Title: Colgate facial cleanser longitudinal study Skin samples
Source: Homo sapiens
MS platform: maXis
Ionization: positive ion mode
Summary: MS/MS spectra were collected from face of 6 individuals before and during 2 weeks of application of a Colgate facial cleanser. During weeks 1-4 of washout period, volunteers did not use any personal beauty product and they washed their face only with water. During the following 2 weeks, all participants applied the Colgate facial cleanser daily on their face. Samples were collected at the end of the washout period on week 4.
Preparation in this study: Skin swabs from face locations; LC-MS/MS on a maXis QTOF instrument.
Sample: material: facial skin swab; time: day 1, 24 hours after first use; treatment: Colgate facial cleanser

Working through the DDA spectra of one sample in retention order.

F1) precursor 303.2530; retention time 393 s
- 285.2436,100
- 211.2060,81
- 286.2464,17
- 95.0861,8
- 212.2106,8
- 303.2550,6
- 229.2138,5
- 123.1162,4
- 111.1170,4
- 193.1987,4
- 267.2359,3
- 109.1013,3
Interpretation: C17H34O4, seen as [M+H]+: MG 14:0. The spectrum gives chain length, not branching or attachment site.
Annotated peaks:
  m/z 95.0861 C7H11+
  m/z 109.1013 C8H13+
  m/z 111.1170 C8H15+
  m/z 123.1162 C9H15+
  m/z 211.2060 C14H27O+ (C3H8O3 lost)
  m/z 285.2436 C17H33O3+ (H2O lost)
  m/z 303.2550 C17H35O4+ precursor

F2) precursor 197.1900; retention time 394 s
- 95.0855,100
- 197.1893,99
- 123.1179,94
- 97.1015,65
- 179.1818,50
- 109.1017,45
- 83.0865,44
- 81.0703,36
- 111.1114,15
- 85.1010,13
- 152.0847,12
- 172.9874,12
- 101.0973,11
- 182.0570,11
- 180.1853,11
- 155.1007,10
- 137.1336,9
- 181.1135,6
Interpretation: The ion is C13H25O+. Estimated probability 0.92.
Annotated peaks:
  m/z 81.0703 C6H9+
  m/z 83.0865 C6H11+
  m/z 85.1010 C6H13+
  m/z 95.0855 C7H11+
  m/z 97.1015 C7H13+
  m/z 109.1017 C8H13+ (C5H12O lost)
  m/z 123.1179 C9H15+ (C4H10O lost)
  m/z 137.1336 C10H17+ (C3H8O lost)
  m/z 197.1893 C13H25O+ precursor

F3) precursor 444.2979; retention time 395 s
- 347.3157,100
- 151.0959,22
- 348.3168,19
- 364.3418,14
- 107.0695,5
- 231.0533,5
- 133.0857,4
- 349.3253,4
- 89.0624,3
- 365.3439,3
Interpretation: Likely formula C20H42O7S ([M+NH4]+, ion C20H46NO7S+). Class: Organic sulfuric acids and derivatives. Estimated probability 0.97.
Annotated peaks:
  m/z 107.0695 C4H11O3+
  m/z 151.0959 C6H15O4+
  m/z 231.0533 C6H15O7S+
  m/z 347.3157 C20H43O4+ (H3NO3S lost)
Ranked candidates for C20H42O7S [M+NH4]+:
  2-[2-(2-tetradecoxyethoxy)ethoxy]ethyl hydrogen sulfate, CCCCCCCCCCCCCCOCCOCCOCCOS(=O)(=O)O (50%)
  something else (50%)

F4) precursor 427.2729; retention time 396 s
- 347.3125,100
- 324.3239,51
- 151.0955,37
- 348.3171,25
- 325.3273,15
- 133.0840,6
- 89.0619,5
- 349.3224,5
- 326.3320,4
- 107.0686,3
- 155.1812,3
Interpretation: The ion is C20H43O7S+. Another ion of the same compound would help confirm this. Estimated probability 0.90.
Annotated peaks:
  m/z 151.0955 C6H15O4+
  m/z 347.3125 C20H43O4+ (SO3 lost)

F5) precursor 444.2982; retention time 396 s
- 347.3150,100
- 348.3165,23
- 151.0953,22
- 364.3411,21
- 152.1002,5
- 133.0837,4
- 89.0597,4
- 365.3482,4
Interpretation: Likely formula C20H42O7S ([M+NH4]+, ion C20H46NO7S+). Class: Organic sulfuric acids and derivatives. Estimated probability 0.98.
Annotated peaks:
  m/z 89.0597 C4H9O2+
  m/z 151.0953 C6H15O4+
  m/z 347.3150 C20H43O4+ (H3NO3S lost)
Ranked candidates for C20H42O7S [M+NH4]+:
  2-[2-(2-tetradecoxyethoxy)ethoxy]ethyl hydrogen sulfate, CCCCCCCCCCCCCCOCCOCCOCCOS(=O)(=O)O (50%)
  something else (50%)

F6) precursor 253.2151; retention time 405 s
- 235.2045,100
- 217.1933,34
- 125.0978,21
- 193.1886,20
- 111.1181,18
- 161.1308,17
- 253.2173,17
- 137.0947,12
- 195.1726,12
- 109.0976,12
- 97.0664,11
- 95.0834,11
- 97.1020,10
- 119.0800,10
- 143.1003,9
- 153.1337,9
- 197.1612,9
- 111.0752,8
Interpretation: The ion is C16H29O2+. Estimated probability 0.99.
Annotated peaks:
  m/z 97.1020 C7H13+
  m/z 137.0947 C9H13O+
  m/z 195.1726 C13H23O+ (C3H6O lost)
  m/z 217.1933 C16H25+ (2 H2O lost)
  m/z 235.2045 C16H27O+ (H2O lost)
  m/z 253.2173 C16H29O2+ precursor

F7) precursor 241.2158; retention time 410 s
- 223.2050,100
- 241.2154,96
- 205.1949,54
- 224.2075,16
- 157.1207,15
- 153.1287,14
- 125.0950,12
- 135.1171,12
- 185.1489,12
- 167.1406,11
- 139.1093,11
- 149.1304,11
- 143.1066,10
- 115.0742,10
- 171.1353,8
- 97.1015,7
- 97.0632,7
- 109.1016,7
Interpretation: Likely formula C15H28O2 ([M+H]+, ion C15H29O2+). Estimated probability 0.93.
Annotated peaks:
  m/z 97.1015 C7H13+
  m/z 109.1016 C8H13+
  m/z 115.0742 C6H11O2+
  m/z 125.0950 C8H13O+
  m/z 143.1066 C8H15O2+ (C7H14 lost)
  m/z 157.1207 C9H17O2+ (C6H12 lost)
  m/z 205.1949 C15H25+ (2 H2O lost)
  m/z 223.2050 C15H27O+ (H2O lost)
  m/z 241.2154 C15H29O2+ precursor

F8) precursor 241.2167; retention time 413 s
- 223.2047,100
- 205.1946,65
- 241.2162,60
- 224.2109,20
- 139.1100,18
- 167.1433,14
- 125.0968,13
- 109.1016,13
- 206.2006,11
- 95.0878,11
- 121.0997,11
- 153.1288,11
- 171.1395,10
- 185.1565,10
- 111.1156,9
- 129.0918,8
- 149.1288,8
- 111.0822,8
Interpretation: Likely formula C15H28O2 ([M+H]+, ion C15H29O2+). Estimated probability 0.94.
Annotated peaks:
  m/z 109.1016 C8H13+
  m/z 111.1156 C8H15+
  m/z 121.0997 C9H13+
  m/z 125.0968 C8H13O+
  m/z 129.0918 C7H13O2+
  m/z 167.1433 C11H19O+ (C4H10O lost)
  m/z 205.1946 C15H25+ (2 H2O lost)
  m/z 223.2047 C15H27O+ (H2O lost)
  m/z 241.2162 C15H29O2+ precursor

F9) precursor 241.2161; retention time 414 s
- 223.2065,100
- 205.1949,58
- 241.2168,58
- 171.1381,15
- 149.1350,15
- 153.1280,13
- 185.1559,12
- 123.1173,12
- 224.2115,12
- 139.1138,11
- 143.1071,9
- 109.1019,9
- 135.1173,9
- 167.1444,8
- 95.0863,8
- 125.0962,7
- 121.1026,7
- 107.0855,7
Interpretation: Likely formula C15H28O2 ([M+H]+, ion C15H29O2+). Estimated probability 0.94.
Annotated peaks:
  m/z 95.0863 C7H11+
  m/z 107.0855 C8H11+
  m/z 109.1019 C8H13+
  m/z 123.1173 C9H15+
  m/z 125.0962 C8H13O+
  m/z 143.1071 C8H15O2+ (C7H14 lost)
  m/z 153.1280 C10H17O+ (C5H12O lost)
  m/z 171.1381 C10H19O2+ (C5H10 lost)
  m/z 205.1949 C15H25+ (2 H2O lost)
  m/z 223.2065 C15H27O+ (H2O lost)
  m/z 241.2168 C15H29O2+ precursor

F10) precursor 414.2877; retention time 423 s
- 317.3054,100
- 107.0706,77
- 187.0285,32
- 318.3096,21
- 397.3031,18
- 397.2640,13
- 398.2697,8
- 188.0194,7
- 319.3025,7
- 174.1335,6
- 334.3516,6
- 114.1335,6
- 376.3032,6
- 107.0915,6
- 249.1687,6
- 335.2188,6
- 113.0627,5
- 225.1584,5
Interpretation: The ion is C19H44NO6S+. Another ion of the same compound would help confirm this. Estimated probability 0.90.
Annotated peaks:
  m/z 107.0706 C4H11O3+
  m/z 249.1687 C12H25O5+
  m/z 317.3054 C19H41O3+ (H3NO3S lost)
  m/z 397.2640 C19H41O6S+ (NH3 lost)

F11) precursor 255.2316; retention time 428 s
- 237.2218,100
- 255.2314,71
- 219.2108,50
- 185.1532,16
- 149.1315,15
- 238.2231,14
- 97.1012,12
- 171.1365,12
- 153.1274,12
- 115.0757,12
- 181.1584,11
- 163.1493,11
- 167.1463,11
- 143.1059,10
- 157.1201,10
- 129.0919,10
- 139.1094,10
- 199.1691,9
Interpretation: The ion is C16H31O2+. Estimated probability 1.00.
Annotated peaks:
  m/z 97.1012 C7H13+
  m/z 115.0757 C6H11O2+
  m/z 129.0919 C7H13O2+
  m/z 143.1059 C8H15O2+
  m/z 153.1274 C10H17O+
  m/z 171.1365 C10H19O2+ (C6H12 lost)
  m/z 181.1584 C12H21O+ (C4H10O lost)
  m/z 185.1532 C11H21O2+ (C5H10 lost)
  m/z 199.1691 C12H23O2+ (C4H8 lost)
  m/z 219.2108 C16H27+ (2 H2O lost)
  m/z 237.2218 C16H29O+ (H2O lost)
  m/z 255.2314 C16H31O2+ precursor

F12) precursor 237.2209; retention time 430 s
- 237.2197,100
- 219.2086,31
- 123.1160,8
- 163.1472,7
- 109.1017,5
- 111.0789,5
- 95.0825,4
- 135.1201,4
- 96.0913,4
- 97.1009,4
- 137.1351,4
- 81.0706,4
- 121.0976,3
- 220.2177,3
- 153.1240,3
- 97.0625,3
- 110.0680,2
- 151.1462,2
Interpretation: The ion is C16H29O+. Estimated probability 1.00.
Annotated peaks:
  m/z 81.0706 C6H9+
  m/z 97.1009 C7H13+
  m/z 109.1017 C8H13+
  m/z 123.1160 C9H15+
  m/z 163.1472 C12H19+ (C4H10O lost)
  m/z 219.2086 C16H27+ (H2O lost)
  m/z 237.2197 C16H29O+ precursor
Ranked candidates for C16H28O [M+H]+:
  Ambroxide, CC1(C)CCCC2(C)C1CCC1(C)OCCC12 (20%)
  something else (80%)

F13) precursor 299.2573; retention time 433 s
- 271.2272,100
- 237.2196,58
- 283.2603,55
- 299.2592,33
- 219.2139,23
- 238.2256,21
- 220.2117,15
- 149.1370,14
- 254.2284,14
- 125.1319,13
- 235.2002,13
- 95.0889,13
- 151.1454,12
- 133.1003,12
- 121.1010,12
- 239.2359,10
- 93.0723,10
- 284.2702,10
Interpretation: The ion is C18H35O3+. Estimated probability 0.98.
Annotated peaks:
  m/z 121.1010 C9H13+
  m/z 125.1319 C9H17+
  m/z 133.1003 C10H13+
  m/z 237.2196 C16H29O+ (C2H6O2 lost)
  m/z 239.2359 C16H31O+ (C2H4O2 lost)
  m/z 271.2272 C16H31O3+ (C2H4 lost)
  m/z 299.2592 C18H35O3+ precursor

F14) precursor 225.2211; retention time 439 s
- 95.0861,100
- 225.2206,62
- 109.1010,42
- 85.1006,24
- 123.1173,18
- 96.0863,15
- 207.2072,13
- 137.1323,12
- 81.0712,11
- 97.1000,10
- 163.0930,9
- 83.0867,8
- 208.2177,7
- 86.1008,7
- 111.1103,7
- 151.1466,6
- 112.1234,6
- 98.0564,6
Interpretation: The ion is C15H29O+. Estimated probability 1.00.
Annotated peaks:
  m/z 83.0867 C6H11+
  m/z 85.1006 C6H13+
  m/z 95.0861 C7H11+
  m/z 97.1000 C7H13+
  m/z 109.1010 C8H13+
  m/z 123.1173 C9H15+
  m/z 137.1323 C10H17+ (C5H12O lost)
  m/z 151.1466 C11H19+ (C4H10O lost)
  m/z 225.2206 C15H29O+ precursor

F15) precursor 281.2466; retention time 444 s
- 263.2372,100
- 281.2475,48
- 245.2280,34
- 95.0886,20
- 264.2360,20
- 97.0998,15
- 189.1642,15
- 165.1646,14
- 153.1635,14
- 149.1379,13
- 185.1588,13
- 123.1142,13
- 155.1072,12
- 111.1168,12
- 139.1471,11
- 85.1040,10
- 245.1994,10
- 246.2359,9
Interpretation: The ion is C18H33O2+. Estimated probability 1.00.
Annotated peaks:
  m/z 97.0998 C7H13+
  m/z 111.1168 C8H15+
  m/z 139.1471 C10H19+
  m/z 153.1635 C11H21+
  m/z 155.1072 C9H15O2+
  m/z 165.1646 C12H21+
  m/z 245.2280 C18H29+ (2 H2O lost)
  m/z 263.2372 C18H31O+ (H2O lost)
  m/z 281.2475 C18H33O2+ precursor

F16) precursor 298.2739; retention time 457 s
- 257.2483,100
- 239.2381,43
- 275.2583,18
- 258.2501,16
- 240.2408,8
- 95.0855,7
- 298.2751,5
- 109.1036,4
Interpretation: The ion is C18H36NO2+. Estimated probability 0.95.
Annotated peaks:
  m/z 95.0855 C7H11+
  m/z 239.2381 C16H31O+ (C2H5NO lost)
  m/z 257.2483 C16H33O2+ (C2H3N lost)
  m/z 298.2751 C18H36NO2+ precursor

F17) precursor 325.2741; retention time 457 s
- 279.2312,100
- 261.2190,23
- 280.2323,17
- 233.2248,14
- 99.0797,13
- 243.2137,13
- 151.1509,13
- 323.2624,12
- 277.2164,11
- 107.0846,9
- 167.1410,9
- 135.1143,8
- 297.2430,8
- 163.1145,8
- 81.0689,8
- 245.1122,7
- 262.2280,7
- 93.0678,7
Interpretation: The ion is C20H37O3+. Estimated probability 0.94.
Annotated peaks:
  m/z 81.0689 C6H9+
  m/z 99.0797 C6H11O+
  m/z 107.0846 C8H11+
  m/z 233.2248 C17H29+ (C3H8O3 lost)
  m/z 261.2190 C18H29O+ (C2H8O2 lost)
  m/z 277.2164 C18H29O2+ (C2H8O lost)
  m/z 279.2312 C18H31O2+ (C2H6O lost)
  m/z 297.2430 C18H33O3+ (C2H4 lost)

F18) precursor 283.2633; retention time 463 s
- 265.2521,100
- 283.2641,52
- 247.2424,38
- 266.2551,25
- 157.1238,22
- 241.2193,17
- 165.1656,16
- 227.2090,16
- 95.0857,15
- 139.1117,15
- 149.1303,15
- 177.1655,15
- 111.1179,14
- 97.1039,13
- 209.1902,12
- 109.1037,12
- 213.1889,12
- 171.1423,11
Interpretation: The ion is C18H35O2+. Estimated probability 1.00.
Annotated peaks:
  m/z 95.0857 C7H11+
  m/z 111.1179 C8H15+
  m/z 139.1117 C9H15O+
  m/z 209.1902 C14H25O+ (C4H10O lost)
  m/z 247.2424 C18H31+ (2 H2O lost)
  m/z 265.2521 C18H33O+ (H2O lost)
  m/z 283.2641 C18H35O2+ precursor

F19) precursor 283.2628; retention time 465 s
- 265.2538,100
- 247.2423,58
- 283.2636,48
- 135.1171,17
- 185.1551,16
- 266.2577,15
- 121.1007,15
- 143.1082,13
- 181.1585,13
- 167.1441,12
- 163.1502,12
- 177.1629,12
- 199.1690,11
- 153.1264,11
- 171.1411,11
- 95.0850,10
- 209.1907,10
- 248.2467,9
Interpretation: The ion is C18H35O2+. Estimated probability 1.00.
Annotated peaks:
  m/z 95.0850 C7H11+
  m/z 121.1007 C9H13+
  m/z 135.1171 C10H15+
  m/z 153.1264 C10H17O+
  m/z 167.1441 C11H19O+
  m/z 181.1585 C12H21O+
  m/z 199.1690 C12H23O2+ (C6H12 lost)
  m/z 209.1907 C14H25O+ (C4H10O lost)
  m/z 247.2423 C18H31+ (2 H2O lost)
  m/z 265.2538 C18H33O+ (H2O lost)
  m/z 283.2636 C18H35O2+ precursor

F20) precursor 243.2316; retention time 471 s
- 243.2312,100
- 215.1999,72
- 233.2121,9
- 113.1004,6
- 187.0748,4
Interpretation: Likely formula C15H30O2 ([M+H]+, ion C15H31O2+). Class: Fatty Acyls. Estimated probability 0.91.
Annotated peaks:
  m/z 215.1999 C13H27O2+ (C2H4 lost)
  m/z 243.2312 C15H31O2+ precursor
Ranked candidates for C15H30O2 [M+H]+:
  Ethyl tridecanoate, CCCCCCCCCCCCC(=O)OCC (44%)
  something else (56%)
